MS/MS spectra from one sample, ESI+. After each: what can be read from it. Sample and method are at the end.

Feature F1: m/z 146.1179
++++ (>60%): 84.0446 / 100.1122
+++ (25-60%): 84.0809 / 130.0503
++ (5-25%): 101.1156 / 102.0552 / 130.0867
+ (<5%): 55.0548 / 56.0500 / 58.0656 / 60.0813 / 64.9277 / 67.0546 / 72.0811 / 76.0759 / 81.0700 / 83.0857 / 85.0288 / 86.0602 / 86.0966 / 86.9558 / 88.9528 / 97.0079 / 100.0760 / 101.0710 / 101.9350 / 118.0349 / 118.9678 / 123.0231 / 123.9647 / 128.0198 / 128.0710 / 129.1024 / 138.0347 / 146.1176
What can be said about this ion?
Ion formula C7H16NO2+; adduct and structure open. Likely class: Carboxylic acids and derivatives. Observed at 0.7 min.
Assigned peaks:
84.0446 C4H6NO+ (loss of C3H10O)
84.0809 C5H10N+ (loss of C2H6O2)
100.1122 C6H14N+ (loss of CH2O2)
102.0552 C4H8NO2+ (loss of C3H8)
130.0867 C6H12NO2+ (loss of CH4)
146.1176 C7H16NO2+ precursor

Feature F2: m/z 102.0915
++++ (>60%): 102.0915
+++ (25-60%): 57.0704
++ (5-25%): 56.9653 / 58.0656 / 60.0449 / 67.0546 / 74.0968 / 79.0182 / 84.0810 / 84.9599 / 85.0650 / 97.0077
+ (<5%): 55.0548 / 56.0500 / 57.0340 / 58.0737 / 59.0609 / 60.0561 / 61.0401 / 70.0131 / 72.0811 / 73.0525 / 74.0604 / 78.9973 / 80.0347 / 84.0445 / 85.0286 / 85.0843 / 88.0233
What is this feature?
Ion formula C5H12NO+; adduct and structure open. Observed at 0.7 min.
Assigned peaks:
57.0340 C3H5O+ (loss of C2H7N)
57.0704 C4H9+ (loss of CH3NO)
58.0656 C3H8N+ (loss of C2H4O)
60.0449 C2H6NO+ (loss of C3H6)
67.0546 C5H7+ (loss of H2O + NH3)
74.0968 C4H12N+ (loss of CO)
84.0810 C5H10N+ (loss of H2O)
85.0650 C5H9O+ (loss of NH3)
102.0915 C5H12NO+ precursor

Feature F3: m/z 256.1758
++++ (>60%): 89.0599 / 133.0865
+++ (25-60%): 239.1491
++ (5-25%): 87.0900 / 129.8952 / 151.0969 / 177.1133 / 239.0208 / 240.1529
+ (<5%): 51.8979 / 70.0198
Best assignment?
C10H22O6, seen as [M+NH4]+; assigned to pentaethylene glycol, OCCOCCOCCOCCOCCO. Likely class: Organooxygen compounds. Observed at 0.9 min.
Structure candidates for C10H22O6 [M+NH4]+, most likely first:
pentaethylene glycol, OCCOCCOCCOCCOCCO 0.90
something else 0.10
Assigned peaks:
89.0599 C4H9O2+
133.0865 C6H13O3+
151.0969 C6H15O4+
177.1133 C8H17O4+ (loss of C2H9NO2)
239.1491 C10H23O6+ (loss of NH3)

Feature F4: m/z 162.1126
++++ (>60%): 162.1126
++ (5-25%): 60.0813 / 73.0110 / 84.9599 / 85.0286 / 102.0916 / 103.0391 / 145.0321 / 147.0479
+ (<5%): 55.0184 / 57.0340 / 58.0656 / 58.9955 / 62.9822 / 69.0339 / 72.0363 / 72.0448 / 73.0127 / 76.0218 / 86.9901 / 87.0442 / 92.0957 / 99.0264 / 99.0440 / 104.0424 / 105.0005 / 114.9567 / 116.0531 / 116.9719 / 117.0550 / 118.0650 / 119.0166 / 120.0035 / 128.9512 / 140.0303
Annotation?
Ion formula C7H16NO3+; adduct and structure open. Observed at 0.4 min.
Assigned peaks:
55.0184 C3H3O+
58.0656 C3H8N+
60.0813 C3H10N+
69.0339 C4H5O+ (loss of C3H11NO2)
85.0286 C4H5O2+ (loss of C3H11NO)
87.0442 C4H7O2+ (loss of C3H9NO)
102.0916 C5H12NO+ (loss of C2H4O2)
103.0391 C4H7O3+ (loss of C3H9N)
117.0550 C5H9O3+ (loss of C2H7N)
162.1126 C7H16NO3+ precursor

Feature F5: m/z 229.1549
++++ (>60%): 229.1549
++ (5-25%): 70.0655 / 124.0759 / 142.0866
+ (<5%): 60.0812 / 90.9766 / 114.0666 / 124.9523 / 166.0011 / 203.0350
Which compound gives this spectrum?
Ion formula C11H21N2O3+; adduct and structure open. Observed at 0.4 min.
Structure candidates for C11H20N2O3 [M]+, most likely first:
Tmap, CC(C(=O)N1CCCC1C(=O)[O-])[N+](C)(C)C 0.30
something else 0.70
Assigned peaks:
60.0812 C3H10N+
70.0655 C4H8N+
124.0759 C7H10NO+
142.0866 C7H12NO2+ (loss of C4H9NO)
229.1549 C11H21N2O3+ precursor

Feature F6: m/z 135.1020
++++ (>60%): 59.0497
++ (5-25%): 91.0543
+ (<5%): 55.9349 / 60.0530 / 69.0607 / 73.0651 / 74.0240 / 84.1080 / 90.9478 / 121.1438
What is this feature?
Ion C6H15O3+, likely [M+H]+ of C6H14O3; structure open. Likely class: Organooxygen compounds. Observed at 0.6 min.
Structure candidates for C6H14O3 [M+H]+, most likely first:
Diglyme, COCCOCCOC 0.44
poly(propylene glycol) macromolecule, CC(O)COC(C)CO 0.04
something else 0.52
Assigned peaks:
59.0497 C3H7O+ (loss of C3H8O2)
73.0651 C4H9O+ (loss of C2H6O2)

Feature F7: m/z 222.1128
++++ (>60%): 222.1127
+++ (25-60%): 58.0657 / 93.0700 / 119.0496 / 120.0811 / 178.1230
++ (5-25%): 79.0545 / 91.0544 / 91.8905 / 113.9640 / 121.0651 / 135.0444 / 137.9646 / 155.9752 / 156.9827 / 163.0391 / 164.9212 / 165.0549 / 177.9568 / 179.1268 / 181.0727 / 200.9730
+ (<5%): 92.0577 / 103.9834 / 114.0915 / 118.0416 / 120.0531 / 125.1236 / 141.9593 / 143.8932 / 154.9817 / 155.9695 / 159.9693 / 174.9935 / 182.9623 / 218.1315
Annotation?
Ion formula C12H16NO3+; adduct and structure open. Observed at 0.6 min.
Assigned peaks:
58.0657 C3H8N+
79.0545 C6H7+
91.0544 C7H7+
93.0700 C7H9+
114.0915 C6H12NO+
119.0496 C8H7O+
120.0811 C8H10N+
121.0651 C8H9O+
135.0444 C8H7O2+ (loss of C4H9NO)
163.0391 C9H7O3+ (loss of C3H9N)
165.0549 C9H9O3+ (loss of C3H7N)
178.1230 C11H16NO+ (loss of CO2)
222.1127 C12H16NO3+ precursor

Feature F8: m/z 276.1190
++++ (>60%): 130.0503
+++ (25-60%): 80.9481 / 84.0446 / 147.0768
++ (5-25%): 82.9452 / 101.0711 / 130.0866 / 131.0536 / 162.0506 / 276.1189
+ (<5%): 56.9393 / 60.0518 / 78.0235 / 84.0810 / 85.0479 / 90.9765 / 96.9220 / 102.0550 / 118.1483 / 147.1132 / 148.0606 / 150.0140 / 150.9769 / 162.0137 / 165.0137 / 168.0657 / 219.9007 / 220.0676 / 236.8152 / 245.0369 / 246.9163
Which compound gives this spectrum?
Ion formula C10H18N3O6+; adduct and structure open. Likely class: Carboxylic acids and derivatives. Observed at 0.3 min.
Assigned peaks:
84.0446 C4H6NO+
84.0810 C5H10N+
101.0711 C4H9N2O+
102.0550 C4H8NO2+
130.0503 C5H8NO3+
130.0866 C6H12NO2+
147.0768 C5H11N2O3+
147.1132 C6H15N2O2+
148.0606 C5H10NO4+
162.0506 C4H8N3O4+
165.0137 C3H5N2O6+
168.0657 C8H10NO3+
276.1189 C10H18N3O6+ precursor

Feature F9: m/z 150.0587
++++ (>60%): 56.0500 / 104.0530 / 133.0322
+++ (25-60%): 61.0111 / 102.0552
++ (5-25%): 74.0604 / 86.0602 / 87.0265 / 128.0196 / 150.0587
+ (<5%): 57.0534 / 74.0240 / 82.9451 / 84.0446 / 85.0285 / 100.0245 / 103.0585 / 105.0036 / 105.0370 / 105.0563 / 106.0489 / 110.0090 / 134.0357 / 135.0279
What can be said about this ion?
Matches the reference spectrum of Methionine. Formula C5H11NO2S, ion [M+H]+, structure CSCCC(N)C(=O)O. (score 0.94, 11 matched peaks). Observed at 0.3 min.
Assigned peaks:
56.0500 C3H6N+ (loss of C2H6O2S)
61.0111 C2H5S+ (loss of C3H7NO2)
74.0240 C2H4NO2+ (loss of C3H8S)
74.0604 C3H8NO+ (loss of C2H4OS)
84.0446 C4H6NO+ (loss of CH6OS)
85.0285 C4H5O2+ (loss of CH7NS)
87.0265 C4H7S+ (loss of CH5NO2)
102.0552 C4H8NO2+ (loss of CH4S)
104.0530 C4H10NS+ (loss of CH2O2)
105.0370 C4H9OS+ (loss of CH3NO)
133.0322 C5H9O2S+ (loss of NH3)
150.0587 C5H12NO2S+ precursor

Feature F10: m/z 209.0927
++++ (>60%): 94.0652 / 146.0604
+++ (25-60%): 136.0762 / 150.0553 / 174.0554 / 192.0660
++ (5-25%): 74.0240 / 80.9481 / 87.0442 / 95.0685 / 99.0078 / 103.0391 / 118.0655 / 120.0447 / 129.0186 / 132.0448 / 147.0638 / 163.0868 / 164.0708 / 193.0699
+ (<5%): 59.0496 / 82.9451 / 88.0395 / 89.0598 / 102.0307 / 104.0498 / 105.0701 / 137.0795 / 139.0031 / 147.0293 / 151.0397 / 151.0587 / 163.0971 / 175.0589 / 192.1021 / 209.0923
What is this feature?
[M+H]+ of Kynurenine (C10H12N2O3); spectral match. Nc1ccccc1C(=O)CC(N)C(=O)O. Belongs to Organic oxygen compounds > Organooxygen compounds. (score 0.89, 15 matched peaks). Observed at 0.5 min.
Assigned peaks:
74.0240 C2H4NO2+
88.0395 C3H6NO2+
94.0652 C6H8N+
99.0078 C4H3O3+
104.0498 C7H6N+
118.0655 C8H8N+ (loss of C2H5NO3)
120.0447 C7H6NO+ (loss of C3H7NO2)
132.0448 C8H6NO+ (loss of C2H7NO2)
136.0762 C8H10NO+ (loss of C2H3NO2)
146.0604 C9H8NO+ (loss of CH5NO2)
150.0553 C8H8NO2+ (loss of C2H5NO)
163.0868 C9H11N2O+ (loss of CH2O2)
164.0708 C9H10NO2+ (loss of CH3NO)
174.0554 C10H8NO2+ (loss of H2O + NH3)
192.0660 C10H10NO3+ (loss of NH3)
209.0923 C10H13N2O3+ precursor

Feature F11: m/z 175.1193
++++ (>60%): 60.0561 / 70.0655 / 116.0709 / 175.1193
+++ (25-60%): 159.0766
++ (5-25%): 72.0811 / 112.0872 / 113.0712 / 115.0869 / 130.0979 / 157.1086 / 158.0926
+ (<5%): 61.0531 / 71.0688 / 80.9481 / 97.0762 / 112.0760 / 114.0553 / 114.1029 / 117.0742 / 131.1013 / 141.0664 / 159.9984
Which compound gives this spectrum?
[M+H]+, C6H14N4O2, N=C(N)NCCCC(N)C(=O)O, Arginine [level 2]. (Carboxylic acids and derivatives). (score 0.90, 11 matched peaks). Observed at 0.2 min.
Assigned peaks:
70.0655 C4H8N+
72.0811 C4H10N+
112.0872 C5H10N3+ (loss of CH5NO2)
113.0712 C5H9N2O+ (loss of CH6N2O)
114.1029 C5H12N3+ (loss of CH3NO2)
115.0869 C5H11N2O+ (loss of CH4N2O)
116.0709 C5H10NO2+ (loss of CH5N3)
130.0979 C5H12N3O+ (loss of CH3NO)
157.1086 C6H13N4O+ (loss of H2O)
158.0926 C6H12N3O2+ (loss of NH3)
175.1193 C6H15N4O2+ precursor

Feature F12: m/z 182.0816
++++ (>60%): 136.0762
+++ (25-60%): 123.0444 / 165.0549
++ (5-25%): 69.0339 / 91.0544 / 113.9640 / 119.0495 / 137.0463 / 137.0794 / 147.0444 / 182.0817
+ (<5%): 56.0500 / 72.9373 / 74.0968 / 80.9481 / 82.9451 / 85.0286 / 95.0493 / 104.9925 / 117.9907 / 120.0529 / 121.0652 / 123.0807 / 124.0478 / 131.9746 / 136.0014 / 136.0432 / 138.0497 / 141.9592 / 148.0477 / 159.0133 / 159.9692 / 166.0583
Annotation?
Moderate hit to Tyrosine, NC(Cc1ccc(O)cc1)C(=O)O; C9H11NO3 as [M+H]+. The formula is firmer than the structure. Class: Organic acids and derivatives > Carboxylic acids and derivatives. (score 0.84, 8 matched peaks). Observed at 0.3 min.
Assigned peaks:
91.0544 C7H7+ (loss of C2H5NO3)
95.0493 C6H7O+ (loss of C3H5NO2)
119.0495 C8H7O+ (loss of CH5NO2)
121.0652 C8H9O+ (loss of CH3NO2)
123.0444 C7H7O2+ (loss of C2H5NO)
136.0762 C8H10NO+ (loss of CH2O2)
147.0444 C9H7O2+ (loss of H2O + NH3)
165.0549 C9H9O3+ (loss of NH3)
182.0817 C9H12NO3+ precursor

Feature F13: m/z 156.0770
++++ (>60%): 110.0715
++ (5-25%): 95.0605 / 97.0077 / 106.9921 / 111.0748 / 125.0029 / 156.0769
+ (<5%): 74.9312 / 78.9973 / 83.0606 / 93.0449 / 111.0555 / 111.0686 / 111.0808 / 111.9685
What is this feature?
C6H9N3O2, seen as [M+H]+; assigned to histidine, NC(Cc1c[nH]cn1)C(=O)O. Observed at 0.4 min.
Structure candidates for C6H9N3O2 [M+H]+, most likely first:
histidine, NC(Cc1c[nH]cn1)C(=O)O 0.94
something else 0.06
Assigned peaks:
95.0605 C5H7N2+ (loss of CH3NO2)
110.0715 C5H8N3+ histidine immonium
156.0769 C6H10N3O2+ precursor

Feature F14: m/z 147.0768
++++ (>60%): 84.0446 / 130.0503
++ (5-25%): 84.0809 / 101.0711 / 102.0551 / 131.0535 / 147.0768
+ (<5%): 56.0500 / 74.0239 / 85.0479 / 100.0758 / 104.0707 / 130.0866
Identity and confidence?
Neutral formula C5H10N2O3 ([M+H]+); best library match Glutamine, SMILES N=C(O)CCC(N)C(=O)O. (Organic acids and derivatives / Carboxylic acids and derivatives). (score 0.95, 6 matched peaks) Co-elutes with F8, which gives this ion as a fragment: possibly formed in the source. Observed at 0.3 min.
Assigned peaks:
56.0500 C3H6N+ (loss of C2H5NO3)
84.0446 C4H6NO+ (loss of CH5NO2)
101.0711 C4H9N2O+ (loss of CH2O2)
102.0551 C4H8NO2+ (loss of CH3NO)
130.0503 C5H8NO3+ (loss of NH3)
147.0768 C5H11N2O3+ precursor

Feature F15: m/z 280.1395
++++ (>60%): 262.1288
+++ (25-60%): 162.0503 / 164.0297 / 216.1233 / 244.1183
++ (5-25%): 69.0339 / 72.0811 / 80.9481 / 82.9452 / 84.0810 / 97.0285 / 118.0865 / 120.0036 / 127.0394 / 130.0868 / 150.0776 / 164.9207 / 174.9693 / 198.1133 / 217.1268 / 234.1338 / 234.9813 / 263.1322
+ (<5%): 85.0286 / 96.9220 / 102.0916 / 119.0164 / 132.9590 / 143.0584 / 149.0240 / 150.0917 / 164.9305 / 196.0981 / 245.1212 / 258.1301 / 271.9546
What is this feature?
Ion C11H22NO7+, likely [M+H]+ of C11H21NO7; structure open. Likely class: Carboxylic acids and derivatives. Observed at 0.3 min.
Structure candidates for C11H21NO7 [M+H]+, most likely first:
N-(1-Deoxy-1-fructosyl)valine, CC(C)C(NCC1(O)OC(CO)C(O)C1O)C(=O)O 0.15
CC(C)C(NCC(=O)C(O)C(O)C(O)CO)C(=O)O 0.08
N-(1-deoxy-fructopyranos-1-yl)-valine betaine, CC(C)C(NCC1(O)OCC(O)C(O)C1O)C(=O)O 0.07
something else 0.70
Assigned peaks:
69.0339 C4H5O+
72.0811 C4H10N+
84.0810 C5H10N+
85.0286 C4H5O2+
97.0285 C5H5O2+
102.0916 C5H12NO+
118.0865 C5H12NO2+
127.0394 C6H7O3+
130.0868 C6H12NO2+
198.1133 C10H16NO3+ (loss of CH6O4)
216.1233 C10H18NO4+ (loss of CH2O2 + H2O)
234.1338 C10H20NO5+ (loss of CH2O2)
244.1183 C11H18NO5+ (loss of 2 H2O)
262.1288 C11H20NO6+ (loss of H2O)

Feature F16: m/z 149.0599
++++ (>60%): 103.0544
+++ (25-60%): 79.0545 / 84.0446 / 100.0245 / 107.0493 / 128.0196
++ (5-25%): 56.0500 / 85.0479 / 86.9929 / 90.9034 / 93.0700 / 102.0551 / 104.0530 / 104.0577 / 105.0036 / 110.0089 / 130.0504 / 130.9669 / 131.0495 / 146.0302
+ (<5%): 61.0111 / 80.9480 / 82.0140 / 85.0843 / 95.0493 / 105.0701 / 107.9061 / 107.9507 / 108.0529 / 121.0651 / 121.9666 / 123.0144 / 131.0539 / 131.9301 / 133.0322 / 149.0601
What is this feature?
Ion C9H9O2+, likely [M+H]+ of C9H8O2; structure open. Observed at 0.5 min.
Assigned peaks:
79.0545 C6H7+ (loss of C3H2O2)
93.0700 C7H9+ (loss of C2O2)
103.0544 C8H7+ (loss of CH2O2)
107.0493 C7H7O+ (loss of C2H2O)
121.0651 C8H9O+ (loss of CO)
131.0495 C9H7O+ (loss of H2O)
149.0601 C9H9O2+ precursor

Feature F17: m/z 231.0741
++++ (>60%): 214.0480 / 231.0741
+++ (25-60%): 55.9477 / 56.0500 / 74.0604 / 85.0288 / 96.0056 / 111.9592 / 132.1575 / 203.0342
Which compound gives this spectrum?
Ion C10H12N2NaO3+, likely [M+Na]+ of C10H12N2O3; structure open. Observed at 0.5 min.
Structure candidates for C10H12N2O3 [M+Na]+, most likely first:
Kynurenine, Nc1ccccc1C(=O)CC(N)C(=O)O 0.49
something else 0.51
Assigned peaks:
56.0500 C3H6N+
74.0604 C3H8NO+
85.0288 C4H5O2+
96.0056 C2H3NNaO2+
214.0480 C10H9NNaO3+ (loss of NH3)
231.0741 C10H12N2NaO3+ precursor

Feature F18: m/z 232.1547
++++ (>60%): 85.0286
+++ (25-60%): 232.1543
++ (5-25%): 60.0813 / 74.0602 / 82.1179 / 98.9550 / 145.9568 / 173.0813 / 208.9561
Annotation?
Lipid: CAR 4:0 (C11H21NO4, [M+H]+). Branching and the place of the chain on the backbone are not determined. Observed at 0.6 min.
Assigned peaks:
60.0813 C3H10N+
74.0602 C3H8NO+
85.0286 C4H5O2+
173.0813 C8H13O4+ (loss of C3H9N)
232.1543 C11H22NO4+ precursor

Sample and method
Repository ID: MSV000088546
